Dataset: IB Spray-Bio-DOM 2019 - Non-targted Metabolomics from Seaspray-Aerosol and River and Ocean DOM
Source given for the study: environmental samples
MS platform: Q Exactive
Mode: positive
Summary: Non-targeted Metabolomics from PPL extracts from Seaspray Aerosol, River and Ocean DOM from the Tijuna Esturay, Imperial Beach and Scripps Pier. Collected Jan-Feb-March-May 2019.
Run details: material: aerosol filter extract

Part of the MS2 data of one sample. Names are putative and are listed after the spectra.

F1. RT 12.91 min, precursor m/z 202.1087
79.0293;92 = C4H3N2+, 93.0448;82 = C5H5N2+, 120.0557;268 = C6H6N3+ (C4H6N2 lost), 121.0636;63, 134.0714;57 = C7H8N3+ (C3H4N2 lost), 138.0664;35, 161.0824;1000 = C8H9N4+ (C2H3N lost), 162.0900;40, 175.0980;46 = C9H11N4+ (HCN lost), 179.0929;148, 202.1086;347 = C10H12N5+ precursor
F2. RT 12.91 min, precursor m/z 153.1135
85.0762;131 = C4H9N2+ (C3H4N2 lost), 89.0020;71, 93.0700;32, 95.0494;106, 95.0604;211 = C5H7N2+ (C2H6N2 lost), 98.0073;46, 107.0856;32, 109.0761;61 = C6H9N2+ (CH4N2 lost), 110.0714;271 = C5H8N3+ (C2H5N lost), 111.0794;374, 111.0916;241 = C6H11N2+ (CH2N2 lost), 112.0180;63, 112.0870;1000 = C5H10N3+ (C2H3N lost), 126.1024;39, 135.0804;31, 136.0870;358 = C7H10N3+ (NH3 lost), 153.1135;712 = C7H13N4+ precursor
F3. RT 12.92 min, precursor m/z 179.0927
81.0449;82 = C4H5N2+ (C4H6N2O lost), 95.0605;231 = C5H7N2+ (C3H4N2O lost), 96.0557;65 = C4H6N3+ (C4H5NO lost), 97.0397;48 = C4H5N2O+ (C4H6N2 lost), 97.0762;56 = C5H9N2+ (C3H2N2O lost), 110.0714;50 = C5H8N3+ (C3H3NO lost), 111.0555;40 = C5H7N2O+ (C3H4N2 lost), 111.0918;35, 120.0557;57 = C6H6N3+ (C2H5NO lost), 121.0760;32, 122.0716;39, 124.0872;31, 136.0870;68 = C7H10N3+ (HNCO lost), 137.0823;1000 = C6H9N4+ (C2H2O lost), 138.0665;105 = C6H8N3O+ (C2H3N lost), 138.1026;125, 161.0824;57 = C8H9N4+ (H2O lost), 162.1025;80, 179.0932;240 = C8H11N4O+ precursor
F4. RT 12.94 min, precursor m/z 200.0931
90.9767;139, 107.0603;36, 109.0397;215, 118.0401;734 = C6H4N3+ (C4H6N2 lost), 120.0555;32, 122.0714;36, 132.0556;119 = C7H6N3+ (C3H4N2 lost), 133.0635;138 = C7H7N3+•, 136.0507;814, 150.0661;32, 158.9646;43, 159.0668;1000 = C8H7N4+ (C2H3N lost), 160.0746;653 = C8H8N4+•, 173.0823;105 = C9H9N4+ (HCN lost), 177.0774;78, 200.0927;653 = C10H10N5+ precursor
F5. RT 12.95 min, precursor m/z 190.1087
80.0498;129 = C5H6N+, 81.0449;51 = C4H5N2+, 85.0399;50, 107.0605;76 = C6H7N2+ (C3H5N3 lost), 107.9669;131, 108.0560;143 = C5H6N3+ (C4H6N2 lost), 110.0716;39, 111.0793;33, 122.0714;83 = C6H8N3+ (C3H4N2 lost), 124.0872;116 = C6H10N3+ (C3H2N2 lost), 147.0666;32, 148.0741;48, 148.0867;90 = C8H10N3+ (CH2N2 lost), 149.0237;72, 149.0592;38, 149.0822;1000 = C7H9N4+ (C2H3N lost), 150.0901;97, 163.0980;71 = C8H11N4+ (HCN lost), 173.0825;70 = C9H9N4+ (NH3 lost), 190.1083;303 = C9H12N5+ precursor
F6. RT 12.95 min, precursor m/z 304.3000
80.0500;6, 91.0544;164 = C7H7+, 204.1734;5, 212.2375;82 = C14H30N+ (C7H8 lost), 222.1259;5, 286.2531;8, 304.2997;1000 = C21H38N+ precursor
F7. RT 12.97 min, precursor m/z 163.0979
81.0449;263 = C4H5N2+ (C4H6N2 lost), 82.0527;225, 95.0605;121 = C5H7N2+ (C3H4N2 lost), 97.0761;130 = C5H9N2+ (C3H2N2 lost), 121.0761;37, 122.0714;1000 = C6H8N3+ (C2H3N lost), 123.0791;217 = C6H9N3+•, 136.0871;453 = C7H10N3+ (HCN lost), 140.0819;106, 163.0980;859 = C8H11N4+ precursor
F8. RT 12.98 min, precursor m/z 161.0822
79.0293;139 = C4H3N2+ (C4H6N2 lost), 93.0448;159 = C5H5N2+ (C3H4N2 lost), 120.0557;1000 = C6H6N3+ (C2H3N lost), 121.0636;578 = C6H7N3+•, 134.0714;104 = C7H8N3+ (HCN lost), 138.0663;210, 161.0824;746 = C8H9N4+ precursor
F9. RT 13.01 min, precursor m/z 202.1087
79.0293;92 = C4H3N2+, 93.0449;86 = C5H5N2+, 120.0558;278 = C6H6N3+ (C4H6N2 lost), 121.0638;55, 134.0713;55 = C7H8N3+ (C3H4N2 lost), 138.0662;39, 161.0824;1000 = C8H9N4+ (C2H3N lost), 162.0898;45, 175.0982;43 = C9H11N4+ (HCN lost), 179.0929;155, 202.1085;389 = C10H12N5+ precursor
F10. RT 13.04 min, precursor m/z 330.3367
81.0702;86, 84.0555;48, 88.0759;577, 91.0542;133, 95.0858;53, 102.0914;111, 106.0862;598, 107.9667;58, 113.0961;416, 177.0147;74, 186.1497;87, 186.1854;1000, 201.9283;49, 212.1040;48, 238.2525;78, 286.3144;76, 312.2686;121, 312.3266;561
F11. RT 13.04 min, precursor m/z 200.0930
90.9767;663, 109.0398;210, 118.0401;561 = C6H4N3+ (C4H6N2 lost), 120.0558;36, 122.0710;31, 132.0556;108 = C7H6N3+ (C3H4N2 lost), 133.0636;83, 136.0507;708, 158.9647;96, 159.0667;1000 = C8H7N4+ (C2H3N lost), 160.0745;586 = C8H8N4+•, 173.0821;79 = C9H9N4+ (HCN lost), 177.0776;88, 200.0928;634 = C10H10N5+ precursor
F12. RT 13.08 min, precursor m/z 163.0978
80.9481;522, 81.0449;196 = C4H5N2+ (C4H6N2 lost), 82.0529;105, 95.0603;113 = C5H7N2+ (C3H4N2 lost), 97.0764;108 = C5H9N2+ (C3H2N2 lost), 98.0716;27, 106.0651;27, 107.0854;33, 121.0761;28, 122.0714;799 = C6H8N3+ (C2H3N lost), 122.0967;74, 123.0793;131 = C6H9N3+•, 130.0655;36, 132.0811;80, 136.0871;337 = C7H10N3+ (HCN lost), 140.0818;141, 146.0714;26, 163.0982;1000 = C8H11N4+ precursor

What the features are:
F1 (202.1087): The ion is C10H12N5+.
F2 (153.1135): The ion is C7H13N4+.
F3 (179.0927): The ion is C8H11N4O+.
F4 (200.0931): The ion is C10H10N5+.
F5 (190.1087): The ion is C9H12N5+.
F6 (304.3000): The ion is C21H38N+. Class: Benzene and substituted derivatives.
F7 (163.0979): The ion is C8H11N4+.
F8 (161.0822): The ion is C8H9N4+.
F9 (202.1087): The ion is C10H12N5+.
F10 (330.3367): Not annotated.
F11 (200.0930): The ion is C10H10N5+.
F12 (163.0978): The ion is C8H11N4+.
